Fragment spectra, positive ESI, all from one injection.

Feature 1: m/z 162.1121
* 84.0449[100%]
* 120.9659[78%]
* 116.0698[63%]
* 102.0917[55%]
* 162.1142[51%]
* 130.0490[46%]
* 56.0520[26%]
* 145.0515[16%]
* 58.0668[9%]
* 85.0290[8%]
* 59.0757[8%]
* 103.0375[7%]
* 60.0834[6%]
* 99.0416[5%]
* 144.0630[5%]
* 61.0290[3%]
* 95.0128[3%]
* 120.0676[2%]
Ion formula C7H16NO3+; adduct and structure open. tR 0.4 min.
Fragment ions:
162.1142 = C7H16NO3+ precursor
116.0698 = C5H10NO2+ (C2H6O lost)
102.0917 = C5H12NO+ (C2H4O2 lost)
85.0290 = C4H5O2+ (C3H11NO lost)
84.0449 = C4H6NO+ (C3H10O2 lost)

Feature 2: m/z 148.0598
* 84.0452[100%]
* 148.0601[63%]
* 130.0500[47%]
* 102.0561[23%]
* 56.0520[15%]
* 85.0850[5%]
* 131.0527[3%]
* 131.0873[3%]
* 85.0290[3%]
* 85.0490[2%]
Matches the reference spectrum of glutamic acid. Formula C5H9NO4, ion [M+H]+, structure NC(CCC(=O)O)C(=O)O. (Carboxylic acids and derivatives). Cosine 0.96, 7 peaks. tR 0.5 min.
Fragment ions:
148.0601 = C5H10NO4+ precursor
130.0500 = C5H8NO3+ (H2O lost)
85.0290 = C4H5O2+ (CH5NO2 lost)
84.0452 = C4H6NO+ (CH2O2 + H2O lost)

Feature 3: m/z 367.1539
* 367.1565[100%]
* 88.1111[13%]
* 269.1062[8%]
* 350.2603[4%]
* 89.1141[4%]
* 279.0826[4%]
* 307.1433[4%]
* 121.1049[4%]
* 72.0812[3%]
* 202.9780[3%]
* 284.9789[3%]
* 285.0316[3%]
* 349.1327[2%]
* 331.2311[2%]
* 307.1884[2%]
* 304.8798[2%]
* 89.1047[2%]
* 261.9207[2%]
No confident match or formula. tR 0.6 min.

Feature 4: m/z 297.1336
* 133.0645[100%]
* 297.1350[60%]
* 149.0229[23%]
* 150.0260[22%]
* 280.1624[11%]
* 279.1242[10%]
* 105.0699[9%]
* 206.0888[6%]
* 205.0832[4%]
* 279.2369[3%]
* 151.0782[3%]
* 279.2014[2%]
Ion C15H21O6+, likely [M+H]+ of C15H20O6; structure open. Likely class: Benzene and substituted derivatives. tR 0.6 min.
Fragment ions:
297.1350 = C15H21O6+ precursor
279.1242 = C15H19O5+ (H2O lost)
149.0229 = C8H5O3+ (C7H16O3 lost)
133.0645 = C9H9O+ (C6H12O5 lost)
105.0699 = C8H9+ (C7H12O6 lost)

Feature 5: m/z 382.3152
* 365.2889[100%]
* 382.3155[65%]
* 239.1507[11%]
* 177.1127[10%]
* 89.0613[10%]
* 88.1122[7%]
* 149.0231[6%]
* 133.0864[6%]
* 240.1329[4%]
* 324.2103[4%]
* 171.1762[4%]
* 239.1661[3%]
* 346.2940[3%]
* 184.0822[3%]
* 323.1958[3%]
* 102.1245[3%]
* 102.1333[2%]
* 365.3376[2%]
Ion C19H44NO6+, likely [M+NH4]+ of C19H40O6; structure open. Likely class: Organooxygen compounds. tR 1.0 min.
Possible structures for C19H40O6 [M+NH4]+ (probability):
CC(C)CCCCCCOCCOCCOCCOCCOCCO, p=0.10
3,6,9,12,15-Pentaoxatetracosan-1-ol, CCCCCCCCCOCCOCCOCCOCCOCCO, p=0.06
CCC(C)CCCCCOCCOCCOCCOCCOCCO, p=0.06
not listed, p=0.78
Fragment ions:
382.3155 = C19H44NO6+ precursor
365.2889 = C19H41O6+ (NH3 lost)
177.1127 = C8H17O4+
133.0864 = C6H13O3+

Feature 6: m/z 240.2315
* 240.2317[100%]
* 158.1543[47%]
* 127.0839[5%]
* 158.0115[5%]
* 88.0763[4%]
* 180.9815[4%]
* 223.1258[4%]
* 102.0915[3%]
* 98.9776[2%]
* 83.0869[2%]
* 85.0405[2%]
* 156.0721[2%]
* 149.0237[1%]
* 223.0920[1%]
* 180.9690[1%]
Ion C15H30NO+, likely [M+H]+ of C15H29NO; structure open. tR 1.2 min.
Possible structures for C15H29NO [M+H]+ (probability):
N-cyclohexylnonanamide, CCCCCCCCC(=O)NC1CCCCC1 (in silico), p=0.20
not listed, p=0.80
Fragment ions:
240.2317 = C15H30NO+ precursor
158.1543 = C9H20NO+ (C6H10 lost)
102.0915 = C5H12NO+ (C10H18 lost)
88.0763 = C4H10NO+ (C11H20 lost)

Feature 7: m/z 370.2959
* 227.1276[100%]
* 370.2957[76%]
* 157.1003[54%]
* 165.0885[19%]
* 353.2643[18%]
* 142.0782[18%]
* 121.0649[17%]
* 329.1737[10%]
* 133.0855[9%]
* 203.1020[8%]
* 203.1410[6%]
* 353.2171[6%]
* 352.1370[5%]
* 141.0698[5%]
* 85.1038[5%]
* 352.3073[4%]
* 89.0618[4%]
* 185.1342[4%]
Ion C21H40NO4+, likely [M+NH4]+ of C21H36O4; structure open. tR 1.6 min.
Possible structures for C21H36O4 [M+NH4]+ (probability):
CCCCCCC(C)(C)c1ccc(OCCOCCOCCO)cc1, p=0.38
not listed, p=0.62
Fragment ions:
370.2957 = C21H40NO4+ precursor
227.1276 = C12H19O4+ (C9H21N lost)
157.1003 = C12H13+
142.0782 = C11H10+•
141.0698 = C11H9+
121.0649 = C8H9O+

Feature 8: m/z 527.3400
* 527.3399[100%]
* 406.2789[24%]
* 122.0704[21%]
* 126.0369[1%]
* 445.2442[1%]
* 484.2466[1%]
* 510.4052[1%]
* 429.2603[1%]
Ion C30H47N4O2S+, likely [M]+ of C30H47N4O2S; structure open. Likely class: Diazines. tR 1.7 min.
Possible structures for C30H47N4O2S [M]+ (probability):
CCCCCC=CCC=CCCCCCCCC(=O)OCCc1sc[n+](Cc2cnc(C)nc2N)c1C (in silico), p=0.13
CCCCCC=CCC=CCCCCCCCC(=O)Nc1nc(C)ncc1C[n+]1csc(CCO)c1C (in silico), p=0.06
not listed, p=0.81
Fragment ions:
527.3399 = C30H47N4O2S+ precursor
406.2789 = C24H40NO2S+ (C6H7N3 lost)
126.0369 = C6H8NS+
122.0704 = C6H8N3+

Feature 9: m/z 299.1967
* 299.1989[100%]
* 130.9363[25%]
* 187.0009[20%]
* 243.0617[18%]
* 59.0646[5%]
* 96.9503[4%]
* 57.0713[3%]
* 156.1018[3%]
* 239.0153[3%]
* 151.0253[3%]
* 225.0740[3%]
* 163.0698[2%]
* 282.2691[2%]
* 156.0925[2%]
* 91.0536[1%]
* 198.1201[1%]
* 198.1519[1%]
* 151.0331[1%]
No confident match or formula. tR 1.7 min.

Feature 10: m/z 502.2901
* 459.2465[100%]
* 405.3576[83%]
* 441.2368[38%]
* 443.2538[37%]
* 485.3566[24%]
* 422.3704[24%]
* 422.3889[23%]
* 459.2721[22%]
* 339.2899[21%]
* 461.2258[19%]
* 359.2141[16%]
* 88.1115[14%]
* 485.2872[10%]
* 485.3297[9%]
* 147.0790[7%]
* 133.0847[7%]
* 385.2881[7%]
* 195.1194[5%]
No confident match or formula. tR 1.8 min.

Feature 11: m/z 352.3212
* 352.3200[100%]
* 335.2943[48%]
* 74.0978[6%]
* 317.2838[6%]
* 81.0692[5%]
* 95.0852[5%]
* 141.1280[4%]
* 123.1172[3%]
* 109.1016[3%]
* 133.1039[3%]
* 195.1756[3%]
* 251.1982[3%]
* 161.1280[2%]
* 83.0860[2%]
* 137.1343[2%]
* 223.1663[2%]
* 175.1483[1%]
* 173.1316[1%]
Ion formula C22H42NO2+; adduct and structure open. tR 2.0 min.
Fragment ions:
352.3200 = C22H42NO2+ precursor
335.2943 = C22H39O2+ (NH3 lost)
317.2838 = C22H37O+ (H2O + NH3 lost)
195.1756 = C13H23O+ (C9H19NO lost)
141.1280 = C9H17O+
123.1172 = C9H15+
109.1016 = C8H13+
95.0852 = C7H11+
83.0860 = C6H11+
81.0692 = C6H9+

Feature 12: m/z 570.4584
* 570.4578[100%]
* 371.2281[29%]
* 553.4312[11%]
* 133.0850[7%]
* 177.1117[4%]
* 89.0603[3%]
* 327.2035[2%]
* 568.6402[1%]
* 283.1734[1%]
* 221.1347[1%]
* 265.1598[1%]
Ion C29H64NO9+, likely [M+NH4]+ of C29H60O9; structure open. Likely class: Organooxygen compounds. tR 2.1 min.
Possible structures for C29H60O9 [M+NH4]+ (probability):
CCCCCCCCCCCC(C)OCCOCCOCCOCCOCCOCCOCCOCCO, p=0.23
CCCCCCCCCCCCCOCCOCCOCCOCCOCCOCCOCCOCCO, p=0.06
CCCCCCC(CCCCCC)OCCOCCOCCOCCOCCOCCOCCOCCO (in silico), p=0.03
not listed, p=0.68
Fragment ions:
570.4578 = C29H64NO9+ precursor
553.4312 = C29H61O9+ (NH3 lost)
371.2281 = C16H35O9+ (C13H29N lost)
177.1117 = C8H17O4+
133.0850 = C6H13O3+
89.0603 = C4H9O2+

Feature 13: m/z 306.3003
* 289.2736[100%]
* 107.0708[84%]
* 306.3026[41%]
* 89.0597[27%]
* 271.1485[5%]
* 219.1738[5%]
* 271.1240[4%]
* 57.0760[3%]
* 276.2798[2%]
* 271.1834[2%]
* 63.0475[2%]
Ion C17H40NO3+, likely [M+NH4]+ of C17H36O3; structure open. tR 2.4 min.
Possible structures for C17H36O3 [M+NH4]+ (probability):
2-(2-tridecoxyethoxy)ethanol, CCCCCCCCCCCCCOCCOCCO, p=0.44
2-[2-(11-methyldodecoxy)ethoxy]ethanol, CC(C)CCCCCCCCCCOCCOCCO, p=0.03
not listed, p=0.53
Fragment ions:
306.3026 = C17H40NO3+ precursor
289.2736 = C17H37O3+ (NH3 lost)
107.0708 = C4H11O3+ (C13H29N lost)

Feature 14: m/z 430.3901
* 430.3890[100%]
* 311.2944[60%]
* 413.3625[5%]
Ion formula C25H52NO4+; adduct and structure open. tR 2.5 min.
Fragment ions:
430.3890 = C25H52NO4+ precursor
413.3625 = C25H49O4+ (NH3 lost)
311.2944 = C20H39O2+ (C5H13NO2 lost)

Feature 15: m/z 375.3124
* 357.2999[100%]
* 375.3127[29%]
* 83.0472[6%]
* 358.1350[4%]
Ion C21H43O5+, likely [M+H]+ of C21H42O5; structure open. tR 2.5 min.
Possible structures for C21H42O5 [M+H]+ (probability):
[3-hydroxy-2,2-bis(hydroxymethyl)propyl] hexadecanoate, CCCCCCCCCCCCCCCC(=O)OCC(CO)(CO)CO, p=0.20
not listed, p=0.80
Fragment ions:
375.3127 = C21H43O5+ precursor
357.2999 = C21H41O4+ (H2O lost)

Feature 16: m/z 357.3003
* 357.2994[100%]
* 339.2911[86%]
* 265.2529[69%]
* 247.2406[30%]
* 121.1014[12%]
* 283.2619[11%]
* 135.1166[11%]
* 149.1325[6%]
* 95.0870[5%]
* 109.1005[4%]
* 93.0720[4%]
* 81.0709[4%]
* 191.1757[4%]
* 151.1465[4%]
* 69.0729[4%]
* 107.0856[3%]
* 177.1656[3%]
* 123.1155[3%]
MG 18:1, C21H40O4, [M+H]+ (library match). The chain is known only by its carbons and double bonds. (monoacylglycerol). tR 2.8 min.
Fragment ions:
357.2994 = C21H41O4+ precursor
339.2911 = C21H39O3+ (H2O lost)
283.2619 = C18H35O2+ (C3H6O2 lost)
265.2529 = C18H33O+ (C3H8O3 lost)
149.1325 = C11H17+
135.1166 = C10H15+
121.1014 = C9H13+
109.1005 = C8H13+
107.0856 = C8H11+
81.0709 = C6H9+

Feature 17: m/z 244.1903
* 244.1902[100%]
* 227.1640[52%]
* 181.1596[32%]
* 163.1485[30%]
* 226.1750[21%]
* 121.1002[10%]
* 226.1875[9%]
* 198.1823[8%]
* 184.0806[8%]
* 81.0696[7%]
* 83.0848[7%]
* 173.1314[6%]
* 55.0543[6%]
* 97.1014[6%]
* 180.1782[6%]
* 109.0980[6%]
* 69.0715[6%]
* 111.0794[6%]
Ion formula C13H26NO3+; adduct and structure open. Another ion of the same compound would help confirm this. tR 3.3 min.
Fragment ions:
244.1902 = C13H26NO3+ precursor
227.1640 = C13H23O3+ (NH3 lost)
181.1596 = C12H21O+ (CH5NO2 lost)
163.1485 = C12H19+ (CH7NO3 lost)
121.1002 = C9H13+ (C4H13NO3 lost)
97.1014 = C7H13+ (C6H13NO3 lost)
83.0848 = C6H11+ (C7H15NO3 lost)
81.0696 = C6H9+ (C7H17NO3 lost)
55.0543 = C4H7+ (C9H19NO3 lost)

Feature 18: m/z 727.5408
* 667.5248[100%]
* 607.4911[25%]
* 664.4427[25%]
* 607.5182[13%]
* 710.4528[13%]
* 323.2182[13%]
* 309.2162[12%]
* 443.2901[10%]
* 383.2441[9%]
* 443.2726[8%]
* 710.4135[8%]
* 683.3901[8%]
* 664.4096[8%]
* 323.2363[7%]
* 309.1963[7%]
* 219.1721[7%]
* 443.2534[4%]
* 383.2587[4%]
No confident match or formula. tR 3.3 min.

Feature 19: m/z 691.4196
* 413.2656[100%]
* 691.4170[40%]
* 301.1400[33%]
Ion formula C40H60NaO8+; adduct and structure open. tR 3.6 min.
Fragment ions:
691.4170 = C40H60NaO8+ precursor
413.2656 = C24H38NaO4+
301.1400 = C16H22NaO4+

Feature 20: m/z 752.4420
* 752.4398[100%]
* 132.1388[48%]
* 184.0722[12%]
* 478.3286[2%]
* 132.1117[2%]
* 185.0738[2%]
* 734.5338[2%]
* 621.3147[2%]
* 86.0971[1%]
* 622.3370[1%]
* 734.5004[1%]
Not annotated. tR 4.7 min.

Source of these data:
Sample origin: Homo sapiens
This injection: time: 24 hours; genotype: TM6SF2 E167K overexpression; dose: 200 uM; medium: delipidated serum DMEM; strain: HuH-7_Lok; method: positive mode QTOF; treatment: BSA-oleic acid; material: cells
Data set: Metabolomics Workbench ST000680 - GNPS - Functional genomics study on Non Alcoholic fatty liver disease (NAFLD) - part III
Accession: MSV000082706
